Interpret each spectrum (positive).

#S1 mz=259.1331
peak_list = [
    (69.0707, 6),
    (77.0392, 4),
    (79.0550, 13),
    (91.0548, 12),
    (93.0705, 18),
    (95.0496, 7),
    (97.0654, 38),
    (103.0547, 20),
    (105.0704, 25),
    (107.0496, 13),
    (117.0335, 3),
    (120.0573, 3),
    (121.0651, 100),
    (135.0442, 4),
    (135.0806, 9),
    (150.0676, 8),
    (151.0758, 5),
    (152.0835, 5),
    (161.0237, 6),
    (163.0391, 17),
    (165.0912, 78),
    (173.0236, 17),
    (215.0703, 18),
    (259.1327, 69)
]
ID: Ion C16H19O3+, likely [M+H]+ of C16H18O3; structure open. Class: Stilbenes. Collision energy 27.5.
Candidates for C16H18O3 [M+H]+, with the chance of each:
- 3-[2-(3,5-dimethoxyphenyl)ethyl]phenol, COc1cc(CCc2cccc(O)c2)cc(OC)c1 11%
- other 89%
Peak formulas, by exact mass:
- 259.1327 C16H19O3+ (precursor)
- 215.0703 C13H11O3+
- 165.0912 C10H13O2+
- 163.0391 C9H7O3+
- 161.0237 C9H5O3+
- 151.0758 C9H11O2+
- 135.0806 C9H11O+
- 121.0651 C8H9O+
- 107.0496 C7H7O+
- 105.0704 C8H9+
- 103.0547 C8H7+
- 97.0654 C6H9O+
- 95.0496 C6H7O+
- 93.0705 C7H9+
- 91.0548 C7H7+
- 79.0550 C6H7+
- 69.0707 C5H9+

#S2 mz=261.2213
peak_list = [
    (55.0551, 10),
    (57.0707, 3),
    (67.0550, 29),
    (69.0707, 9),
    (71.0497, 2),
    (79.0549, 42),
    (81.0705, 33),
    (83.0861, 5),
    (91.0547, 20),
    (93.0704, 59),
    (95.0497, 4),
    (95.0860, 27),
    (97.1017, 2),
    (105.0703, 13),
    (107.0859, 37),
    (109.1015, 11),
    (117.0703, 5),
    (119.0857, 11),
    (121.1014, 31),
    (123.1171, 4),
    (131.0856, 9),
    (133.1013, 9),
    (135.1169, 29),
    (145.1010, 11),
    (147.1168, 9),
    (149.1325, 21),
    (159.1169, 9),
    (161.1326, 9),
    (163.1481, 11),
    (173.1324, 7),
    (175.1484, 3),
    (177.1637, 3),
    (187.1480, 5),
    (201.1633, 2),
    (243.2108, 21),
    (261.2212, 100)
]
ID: The ion is C18H29O+. Collision energy 27.5.
Peak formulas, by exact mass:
- 261.2212 C18H29O+ (precursor)
- 243.2108 C18H27+
- 187.1480 C14H19+
- 177.1637 C13H21+
- 175.1484 C13H19+
- 173.1324 C13H17+
- 163.1481 C12H19+
- 161.1326 C12H17+
- 159.1169 C12H15+
- 149.1325 C11H17+
- 147.1168 C11H15+
- 145.1010 C11H13+
- 135.1169 C10H15+
- 133.1013 C10H13+
- 131.0856 C10H11+
- 123.1171 C9H15+
- 121.1014 C9H13+
- 119.0857 C9H11+
- 117.0703 C9H9+
- 109.1015 C8H13+
- 107.0859 C8H11+
- 105.0703 C8H9+
- 95.0860 C7H11+
- 95.0497 C6H7O+
- 93.0704 C7H9+
- 91.0547 C7H7+
- 83.0861 C6H11+
- 81.0705 C6H9+
- 79.0549 C6H7+
- 69.0707 C5H9+
- 67.0550 C5H7+
- 57.0707 C4H9+
- 55.0551 C4H7+

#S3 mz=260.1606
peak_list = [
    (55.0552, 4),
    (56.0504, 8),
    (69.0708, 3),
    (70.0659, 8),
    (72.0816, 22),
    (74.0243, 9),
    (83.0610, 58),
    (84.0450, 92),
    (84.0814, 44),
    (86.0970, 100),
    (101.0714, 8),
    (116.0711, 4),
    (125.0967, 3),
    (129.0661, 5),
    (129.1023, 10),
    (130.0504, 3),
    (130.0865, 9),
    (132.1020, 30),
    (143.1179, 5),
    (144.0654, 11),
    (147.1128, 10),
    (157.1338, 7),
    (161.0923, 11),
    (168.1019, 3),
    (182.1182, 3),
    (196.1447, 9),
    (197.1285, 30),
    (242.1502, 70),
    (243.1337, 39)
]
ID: Ion C11H22N3O4+, likely [M+H]+ of C11H21N3O4; structure open. Class: Carboxylic acids and derivatives. Collision energy 27.5.
Candidates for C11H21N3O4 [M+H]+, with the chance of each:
- Gln-Ile, CCC(C)C(NC(=O)C(N)CCC(N)=O)C(=O)O 10%
- Gln-Leu, CC(C)CC(NC(=O)C(N)CCC(N)=O)C(=O)O 6%
- other 84%
Peak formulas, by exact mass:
- 243.1337 C11H19N2O4+
- 242.1502 C11H20N3O3+
- 197.1285 C10H17N2O2+
- 196.1447 C10H18N3O+
- 161.0923 C6H13N2O3+
- 157.1338 C8H17N2O+
- 147.1128 C6H15N2O2+
- 144.0654 C6H10NO3+
- 143.1179 C7H15N2O+
- 132.1020 C6H14NO2+
- 130.0865 C6H12NO2+
- 129.1023 C6H13N2O+
- 129.0661 C5H9N2O2+
- 101.0714 C4H9N2O+
- 86.0970 C5H12N+
- 84.0814 C5H10N+
- 84.0450 C4H6NO+
- 83.0610 C4H7N2+
- 74.0243 C2H4NO2+
- 72.0816 C4H10N+
- 70.0659 C4H8N+
- 56.0504 C3H6N+
- 55.0552 C4H7+

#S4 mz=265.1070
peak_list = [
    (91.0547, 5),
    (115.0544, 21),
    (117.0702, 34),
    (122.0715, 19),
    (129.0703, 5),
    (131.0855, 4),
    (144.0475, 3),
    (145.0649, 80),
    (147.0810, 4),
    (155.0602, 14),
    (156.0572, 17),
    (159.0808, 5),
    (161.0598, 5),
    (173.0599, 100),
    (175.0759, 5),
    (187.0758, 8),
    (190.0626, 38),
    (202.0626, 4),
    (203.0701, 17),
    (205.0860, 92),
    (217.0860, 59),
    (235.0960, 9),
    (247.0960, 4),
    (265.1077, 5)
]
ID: The ion is C14H17O5+. Collision energy 27.5.
Peak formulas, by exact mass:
- 265.1077 C14H17O5+ (precursor)
- 247.0960 C14H15O4+
- 235.0960 C13H15O4+
- 217.0860 C13H13O3+
- 205.0860 C12H13O3+
- 203.0701 C12H11O3+
- 190.0626 C11H10O3+•
- 187.0758 C12H11O2+
- 175.0759 C11H11O2+
- 173.0599 C11H9O2+
- 161.0598 C10H9O2+
- 159.0808 C11H11O+
- 156.0572 C11H8O+•
- 145.0649 C10H9O+
- 131.0855 C10H11+
- 129.0703 C10H9+
- 117.0702 C9H9+
- 115.0544 C9H7+
- 91.0547 C7H7+

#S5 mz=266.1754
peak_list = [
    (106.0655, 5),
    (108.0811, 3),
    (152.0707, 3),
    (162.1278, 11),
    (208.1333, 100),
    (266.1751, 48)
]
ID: Ion formula probably C15H24NO3+. Collision energy 27.5.
Peak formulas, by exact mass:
- 266.1751 C15H24NO3+ (precursor)
- 208.1333 C12H18NO2+
- 162.1278 C11H16N+
- 106.0655 C7H8N+

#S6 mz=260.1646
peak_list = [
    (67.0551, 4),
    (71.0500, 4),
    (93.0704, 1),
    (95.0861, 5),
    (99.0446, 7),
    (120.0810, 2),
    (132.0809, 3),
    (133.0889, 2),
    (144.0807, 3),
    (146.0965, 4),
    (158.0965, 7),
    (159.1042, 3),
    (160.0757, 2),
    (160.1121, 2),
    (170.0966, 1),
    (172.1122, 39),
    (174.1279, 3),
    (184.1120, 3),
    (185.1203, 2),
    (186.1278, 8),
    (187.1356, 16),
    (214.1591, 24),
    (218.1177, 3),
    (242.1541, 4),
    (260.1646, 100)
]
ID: The ion is C16H22NO2+. Collision energy 27.5.
Peak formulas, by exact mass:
- 260.1646 C16H22NO2+ (precursor)
- 242.1541 C16H20NO+
- 218.1177 C13H16NO2+
- 214.1591 C15H20N+
- 187.1356 C13H17N+•
- 186.1278 C13H16N+
- 184.1120 C13H14N+
- 174.1279 C12H16N+
- 172.1122 C12H14N+
- 160.1121 C11H14N+
- 160.0757 C10H10NO+
- 158.0965 C11H12N+
- 146.0965 C10H12N+
- 144.0807 C10H10N+
- 132.0809 C9H10N+
- 120.0810 C8H10N+
- 99.0446 C5H7O2+
- 95.0861 C7H11+
- 71.0500 C4H7O+
- 67.0551 C5H7+

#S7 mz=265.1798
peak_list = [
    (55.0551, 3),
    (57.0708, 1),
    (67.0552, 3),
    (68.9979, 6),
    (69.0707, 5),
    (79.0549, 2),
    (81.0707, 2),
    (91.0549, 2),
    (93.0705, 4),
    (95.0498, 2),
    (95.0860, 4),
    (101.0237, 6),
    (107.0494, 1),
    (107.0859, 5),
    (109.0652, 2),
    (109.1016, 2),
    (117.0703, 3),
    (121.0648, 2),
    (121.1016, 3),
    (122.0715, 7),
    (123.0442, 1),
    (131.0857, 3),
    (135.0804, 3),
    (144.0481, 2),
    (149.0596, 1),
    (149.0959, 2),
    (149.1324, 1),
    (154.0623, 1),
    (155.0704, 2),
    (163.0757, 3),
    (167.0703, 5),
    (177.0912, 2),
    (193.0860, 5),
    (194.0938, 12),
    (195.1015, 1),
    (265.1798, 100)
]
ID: Ion C16H25O3+, likely [M+H]+ of C16H24O3; structure open. Collision energy 27.5.
Candidates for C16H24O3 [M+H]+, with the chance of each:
- Fusolanone A, CCC(C)CC(C)C=C(C)c1cc(=O)cc(OC)o1 36%
- Fusariumin D, CCC(C)CC(C)C=C(C)C1=CC(=CC(=O)OC)O1 4%
- other 60%
Peak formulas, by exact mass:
- 265.1798 C16H25O3+ (precursor)
- 195.1015 C11H15O3+
- 194.0938 C11H14O3+•
- 193.0860 C11H13O3+
- 177.0912 C11H13O2+
- 167.0703 C9H11O3+
- 163.0757 C10H11O2+
- 155.0704 C8H11O3+
- 154.0623 C8H10O3+•
- 149.1324 C11H17+
- 149.0959 C10H13O+
- 149.0596 C9H9O2+
- 135.0804 C9H11O+
- 131.0857 C10H11+
- 123.0442 C7H7O2+
- 121.1016 C9H13+
- 121.0648 C8H9O+
- 117.0703 C9H9+
- 109.1016 C8H13+
- 109.0652 C7H9O+
- 107.0859 C8H11+
- 107.0494 C7H7O+
- 101.0237 C4H5O3+
- 95.0860 C7H11+
- 95.0498 C6H7O+
- 93.0705 C7H9+
- 91.0549 C7H7+
- 81.0707 C6H9+
- 79.0549 C6H7+
- 69.0707 C5H9+
- 68.9979 C3HO2+
- 67.0552 C5H7+
- 57.0708 C4H9+
- 55.0551 C4H7+

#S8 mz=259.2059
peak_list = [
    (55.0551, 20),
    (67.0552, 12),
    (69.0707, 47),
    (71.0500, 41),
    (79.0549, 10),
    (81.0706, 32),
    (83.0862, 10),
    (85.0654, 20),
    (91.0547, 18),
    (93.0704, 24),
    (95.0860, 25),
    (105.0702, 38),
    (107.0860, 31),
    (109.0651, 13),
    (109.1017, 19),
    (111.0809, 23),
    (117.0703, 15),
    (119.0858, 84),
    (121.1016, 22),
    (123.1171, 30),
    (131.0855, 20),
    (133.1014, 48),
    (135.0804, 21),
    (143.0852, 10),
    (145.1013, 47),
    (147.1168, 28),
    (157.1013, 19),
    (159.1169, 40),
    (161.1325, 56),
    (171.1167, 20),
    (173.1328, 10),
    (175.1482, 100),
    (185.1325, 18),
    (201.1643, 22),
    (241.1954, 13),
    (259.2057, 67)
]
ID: The ion is C18H27O+. Collision energy 27.5.
Peak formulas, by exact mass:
- 259.2057 C18H27O+ (precursor)
- 241.1954 C18H25+
- 201.1643 C15H21+
- 185.1325 C14H17+
- 175.1482 C13H19+
- 173.1328 C13H17+
- 171.1167 C13H15+
- 161.1325 C12H17+
- 159.1169 C12H15+
- 157.1013 C12H13+
- 147.1168 C11H15+
- 145.1013 C11H13+
- 143.0852 C11H11+
- 135.0804 C9H11O+
- 133.1014 C10H13+
- 131.0855 C10H11+
- 123.1171 C9H15+
- 121.1016 C9H13+
- 119.0858 C9H11+
- 117.0703 C9H9+
- 111.0809 C7H11O+
- 109.1017 C8H13+
- 109.0651 C7H9O+
- 107.0860 C8H11+
- 105.0702 C8H9+
- 95.0860 C7H11+
- 93.0704 C7H9+
- 91.0547 C7H7+
- 85.0654 C5H9O+
- 83.0862 C6H11+
- 81.0706 C6H9+
- 79.0549 C6H7+
- 71.0500 C4H7O+
- 69.0707 C5H9+
- 67.0552 C5H7+
- 55.0551 C4H7+

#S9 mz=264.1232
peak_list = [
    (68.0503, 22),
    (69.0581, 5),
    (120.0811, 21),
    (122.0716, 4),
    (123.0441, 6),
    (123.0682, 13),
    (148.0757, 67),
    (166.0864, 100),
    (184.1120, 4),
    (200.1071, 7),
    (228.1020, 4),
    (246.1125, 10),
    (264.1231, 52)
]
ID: Ion C14H18NO4+, likely [M+H]+ of C14H17NO4; structure open. Collision energy 27.5.
Peak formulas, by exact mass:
- 264.1231 C14H18NO4+ (precursor)
- 246.1125 C14H16NO3+
- 228.1020 C14H14NO2+
- 200.1071 C13H14NO+
- 166.0864 C9H12NO2+
- 148.0757 C9H10NO+
- 123.0682 C7H9NO+•
- 123.0441 C7H7O2+
- 120.0811 C8H10N+
- 68.0503 C4H6N+

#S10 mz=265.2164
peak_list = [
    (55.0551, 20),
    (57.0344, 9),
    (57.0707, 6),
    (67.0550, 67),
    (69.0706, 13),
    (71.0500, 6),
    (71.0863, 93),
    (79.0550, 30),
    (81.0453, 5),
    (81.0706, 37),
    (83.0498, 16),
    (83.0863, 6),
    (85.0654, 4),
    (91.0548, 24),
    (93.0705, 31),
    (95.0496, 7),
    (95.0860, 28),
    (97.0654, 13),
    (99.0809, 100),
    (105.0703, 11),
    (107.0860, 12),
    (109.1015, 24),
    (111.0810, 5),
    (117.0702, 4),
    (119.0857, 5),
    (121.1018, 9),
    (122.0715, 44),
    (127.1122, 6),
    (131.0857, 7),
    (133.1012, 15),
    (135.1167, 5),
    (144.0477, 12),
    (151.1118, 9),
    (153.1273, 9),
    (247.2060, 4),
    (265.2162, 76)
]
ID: The ion is C17H29O2+. Collision energy 27.5.
Peak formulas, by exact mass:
- 265.2162 C17H29O2+ (precursor)
- 247.2060 C17H27O+
- 153.1273 C10H17O+
- 151.1118 C10H15O+
- 135.1167 C10H15+
- 133.1012 C10H13+
- 131.0857 C10H11+
- 127.1122 C8H15O+
- 121.1018 C9H13+
- 119.0857 C9H11+
- 111.0810 C7H11O+
- 109.1015 C8H13+
- 107.0860 C8H11+
- 105.0703 C8H9+
- 99.0809 C6H11O+
- 97.0654 C6H9O+
- 95.0860 C7H11+
- 95.0496 C6H7O+
- 93.0705 C7H9+
- 91.0548 C7H7+
- 85.0654 C5H9O+
- 83.0863 C6H11+
- 83.0498 C5H7O+
- 81.0706 C6H9+
- 79.0550 C6H7+
- 71.0863 C5H11+
- 71.0500 C4H7O+
- 69.0706 C5H9+
- 67.0550 C5H7+
- 57.0707 C4H9+
- 57.0344 C3H5O+
- 55.0551 C4H7+

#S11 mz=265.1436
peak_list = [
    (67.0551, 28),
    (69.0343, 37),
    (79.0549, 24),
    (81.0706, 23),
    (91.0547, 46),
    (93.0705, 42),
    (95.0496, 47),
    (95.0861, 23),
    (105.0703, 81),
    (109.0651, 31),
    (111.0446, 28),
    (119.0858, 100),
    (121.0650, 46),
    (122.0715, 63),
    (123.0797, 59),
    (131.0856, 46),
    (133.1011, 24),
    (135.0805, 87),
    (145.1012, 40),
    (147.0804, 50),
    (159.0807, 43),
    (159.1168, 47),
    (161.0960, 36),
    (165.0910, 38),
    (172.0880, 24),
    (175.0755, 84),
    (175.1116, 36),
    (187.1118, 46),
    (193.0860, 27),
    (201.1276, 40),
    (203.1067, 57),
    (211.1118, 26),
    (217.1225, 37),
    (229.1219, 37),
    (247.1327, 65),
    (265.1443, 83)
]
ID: The ion is C15H21O4+. Collision energy 27.5.
Peak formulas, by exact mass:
- 265.1443 C15H21O4+ (precursor)
- 247.1327 C15H19O3+
- 229.1219 C15H17O2+
- 217.1225 C14H17O2+
- 211.1118 C15H15O+
- 203.1067 C13H15O2+
- 201.1276 C14H17O+
- 193.0860 C11H13O3+
- 187.1118 C13H15O+
- 175.1116 C12H15O+
- 175.0755 C11H11O2+
- 172.0880 C12H12O+•
- 165.0910 C10H13O2+
- 161.0960 C11H13O+
- 159.1168 C12H15+
- 159.0807 C11H11O+
- 147.0804 C10H11O+
- 145.1012 C11H13+
- 135.0805 C9H11O+
- 133.1011 C10H13+
- 131.0856 C10H11+
- 123.0797 C8H11O+
- 121.0650 C8H9O+
- 119.0858 C9H11+
- 111.0446 C6H7O2+
- 109.0651 C7H9O+
- 105.0703 C8H9+
- 95.0861 C7H11+
- 95.0496 C6H7O+
- 93.0705 C7H9+
- 91.0547 C7H7+
- 81.0706 C6H9+
- 79.0549 C6H7+
- 69.0343 C4H5O+
- 67.0551 C5H7+

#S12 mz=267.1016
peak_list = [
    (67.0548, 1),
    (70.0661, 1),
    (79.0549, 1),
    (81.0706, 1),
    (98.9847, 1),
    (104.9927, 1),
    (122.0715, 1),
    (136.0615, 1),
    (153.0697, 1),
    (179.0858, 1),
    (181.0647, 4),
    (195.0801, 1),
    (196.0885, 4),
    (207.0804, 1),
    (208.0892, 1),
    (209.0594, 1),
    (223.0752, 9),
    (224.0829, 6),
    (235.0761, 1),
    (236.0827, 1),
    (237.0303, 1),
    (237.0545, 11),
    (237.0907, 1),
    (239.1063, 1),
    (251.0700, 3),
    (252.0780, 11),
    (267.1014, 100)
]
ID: The ion is C17H15O3+. Collision energy 27.5.
Peak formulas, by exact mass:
- 267.1014 C17H15O3+ (precursor)
- 252.0780 C16H12O3+•
- 251.0700 C16H11O3+
- 239.1063 C16H15O2+
- 237.0907 C16H13O2+
- 237.0545 C15H9O3+
- 235.0761 C16H11O2+
- 224.0829 C15H12O2+•
- 223.0752 C15H11O2+
- 209.0594 C14H9O2+
- 207.0804 C15H11O+
- 196.0885 C14H12O+•
- 195.0801 C14H11O+
- 181.0647 C13H9O+
- 179.0858 C14H11+
- 153.0697 C12H9+
- 81.0706 C6H9+
- 79.0549 C6H7+
- 67.0548 C5H7+

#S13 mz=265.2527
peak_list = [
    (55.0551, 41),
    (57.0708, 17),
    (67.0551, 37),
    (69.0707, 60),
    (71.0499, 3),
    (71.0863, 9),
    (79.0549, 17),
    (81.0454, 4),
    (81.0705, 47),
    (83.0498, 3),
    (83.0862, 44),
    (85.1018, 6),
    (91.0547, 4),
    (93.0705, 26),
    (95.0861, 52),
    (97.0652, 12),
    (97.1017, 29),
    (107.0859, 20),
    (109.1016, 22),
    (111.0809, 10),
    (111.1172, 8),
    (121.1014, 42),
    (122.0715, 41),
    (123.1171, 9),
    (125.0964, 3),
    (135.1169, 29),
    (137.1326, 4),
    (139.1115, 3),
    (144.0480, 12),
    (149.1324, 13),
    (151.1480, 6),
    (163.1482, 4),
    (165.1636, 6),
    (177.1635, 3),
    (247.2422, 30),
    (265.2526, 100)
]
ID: Ion C18H33O+, likely [M+H-H2O]+ of C18H34O2; structure open. Collision energy 27.5.
Peak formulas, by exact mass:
- 265.2526 C18H33O+ (precursor)
- 247.2422 C18H31+
- 177.1635 C13H21+
- 165.1636 C12H21+
- 163.1482 C12H19+
- 151.1480 C11H19+
- 149.1324 C11H17+
- 139.1115 C9H15O+
- 137.1326 C10H17+
- 135.1169 C10H15+
- 125.0964 C8H13O+
- 123.1171 C9H15+
- 121.1014 C9H13+
- 111.1172 C8H15+
- 111.0809 C7H11O+
- 109.1016 C8H13+
- 107.0859 C8H11+
- 97.1017 C7H13+
- 97.0652 C6H9O+
- 95.0861 C7H11+
- 93.0705 C7H9+
- 91.0547 C7H7+
- 85.1018 C6H13+
- 83.0862 C6H11+
- 83.0498 C5H7O+
- 81.0705 C6H9+
- 79.0549 C6H7+
- 71.0863 C5H11+
- 71.0499 C4H7O+
- 69.0707 C5H9+
- 67.0551 C5H7+
- 57.0708 C4H9+
- 55.0551 C4H7+

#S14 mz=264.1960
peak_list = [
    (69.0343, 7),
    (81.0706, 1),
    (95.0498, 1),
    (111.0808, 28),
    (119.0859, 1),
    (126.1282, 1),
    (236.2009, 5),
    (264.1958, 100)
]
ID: The ion is C16H26NO2+. Collision energy 27.5.
Candidates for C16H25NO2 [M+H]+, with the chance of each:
- CCCC=C(C)C(=O)N1C(=O)C2(C)CCC1C2(C)C 11%
- other 89%
Peak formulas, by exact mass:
- 264.1958 C16H26NO2+ (precursor)
- 236.2009 C15H26NO+
- 126.1282 C8H16N+
- 111.0808 C7H11O+
- 81.0706 C6H9+
- 69.0343 C4H5O+

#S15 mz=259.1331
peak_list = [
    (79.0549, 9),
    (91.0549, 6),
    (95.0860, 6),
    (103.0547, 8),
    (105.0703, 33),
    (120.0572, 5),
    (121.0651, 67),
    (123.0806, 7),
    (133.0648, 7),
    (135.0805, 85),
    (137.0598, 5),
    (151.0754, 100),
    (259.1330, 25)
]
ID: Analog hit: Combretastatin B2 | COc1ccc(CCc2cc(O)c(OC)c(OC)c2)cc1O | [M+H]+ | delta -46.0055 | -CH2O2. So [M+H]+ of C16H18O3. The formula is firmer than the structure. Collision energy 27.5.
Peak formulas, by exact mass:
- 259.1330 C16H19O3+ (precursor)
- 151.0754 C9H11O2+
- 137.0598 C8H9O2+
- 135.0805 C9H11O+
- 121.0651 C8H9O+
- 105.0703 C8H9+
- 103.0547 C8H7+
- 91.0549 C7H7+
- 79.0549 C6H7+

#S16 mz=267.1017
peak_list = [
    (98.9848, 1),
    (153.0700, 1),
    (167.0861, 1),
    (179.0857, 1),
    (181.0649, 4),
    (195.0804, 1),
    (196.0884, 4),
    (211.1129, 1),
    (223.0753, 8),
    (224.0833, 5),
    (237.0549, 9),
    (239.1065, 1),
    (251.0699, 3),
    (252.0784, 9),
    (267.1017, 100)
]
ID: The ion is C17H15O3+. Collision energy 27.5.
Peak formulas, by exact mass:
- 267.1017 C17H15O3+ (precursor)
- 252.0784 C16H12O3+•
- 251.0699 C16H11O3+
- 239.1065 C16H15O2+
- 237.0549 C15H9O3+
- 224.0833 C15H12O2+•
- 223.0753 C15H11O2+
- 196.0884 C14H12O+•
- 195.0804 C14H11O+
- 181.0649 C13H9O+
- 179.0857 C14H11+
- 167.0861 C13H11+
- 153.0700 C12H9+

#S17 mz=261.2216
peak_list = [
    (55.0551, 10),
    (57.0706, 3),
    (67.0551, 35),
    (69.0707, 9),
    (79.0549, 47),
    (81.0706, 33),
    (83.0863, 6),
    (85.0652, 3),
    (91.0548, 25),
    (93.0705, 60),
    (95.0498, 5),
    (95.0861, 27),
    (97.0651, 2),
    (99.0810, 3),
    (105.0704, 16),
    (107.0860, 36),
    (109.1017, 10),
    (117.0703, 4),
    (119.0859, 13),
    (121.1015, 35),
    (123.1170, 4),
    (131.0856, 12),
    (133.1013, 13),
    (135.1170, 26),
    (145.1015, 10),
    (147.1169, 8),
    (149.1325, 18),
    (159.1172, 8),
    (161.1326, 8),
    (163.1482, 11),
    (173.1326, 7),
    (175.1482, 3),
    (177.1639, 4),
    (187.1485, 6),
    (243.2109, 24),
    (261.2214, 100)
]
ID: The ion is C18H29O+. Collision energy 27.5.
Peak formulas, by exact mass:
- 261.2214 C18H29O+ (precursor)
- 243.2109 C18H27+
- 187.1485 C14H19+
- 177.1639 C13H21+
- 175.1482 C13H19+
- 173.1326 C13H17+
- 163.1482 C12H19+
- 161.1326 C12H17+
- 159.1172 C12H15+
- 149.1325 C11H17+
- 147.1169 C11H15+
- 145.1015 C11H13+
- 135.1170 C10H15+
- 133.1013 C10H13+
- 131.0856 C10H11+
- 123.1170 C9H15+
- 121.1015 C9H13+
- 119.0859 C9H11+
- 117.0703 C9H9+
- 109.1017 C8H13+
- 107.0860 C8H11+
- 105.0704 C8H9+
- 99.0810 C6H11O+
- 97.0651 C6H9O+
- 95.0861 C7H11+
- 95.0498 C6H7O+
- 93.0705 C7H9+
- 91.0548 C7H7+
- 85.0652 C5H9O+
- 83.0863 C6H11+
- 81.0706 C6H9+
- 79.0549 C6H7+
- 69.0707 C5H9+
- 67.0551 C5H7+
- 57.0706 C4H9+
- 55.0551 C4H7+

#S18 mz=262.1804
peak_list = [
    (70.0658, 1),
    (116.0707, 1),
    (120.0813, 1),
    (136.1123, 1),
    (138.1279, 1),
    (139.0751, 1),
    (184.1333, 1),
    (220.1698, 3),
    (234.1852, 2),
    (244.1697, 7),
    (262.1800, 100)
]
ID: The ion is C16H24NO2+. Collision energy 27.5.
Candidates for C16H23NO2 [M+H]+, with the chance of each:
- CC1CC(=O)C23CCCN4CCCC42C(=O)CC3C1 28%
- Serratinane-5,13-dione, CC1CC(=O)C23CCCN4CCC(C(=O)CC2C1)C43 6%
- CC1=CC2CC(=O)C3CCCN4CCCC2(O)C34C1 4%
- other 62%
Peak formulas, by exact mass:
- 262.1800 C16H24NO2+ (precursor)
- 244.1697 C16H22NO+
- 234.1852 C15H24NO+
- 220.1698 C14H22NO+
- 184.1333 C10H18NO2+
- 139.0751 C8H11O2+
- 138.1279 C9H16N+
- 136.1123 C9H14N+
- 120.0813 C8H10N+
- 116.0707 C5H10NO2+
- 70.0658 C4H8N+

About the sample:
Species named by the depositors: Stemona japonica
Acquired on: Q Exactive
Project: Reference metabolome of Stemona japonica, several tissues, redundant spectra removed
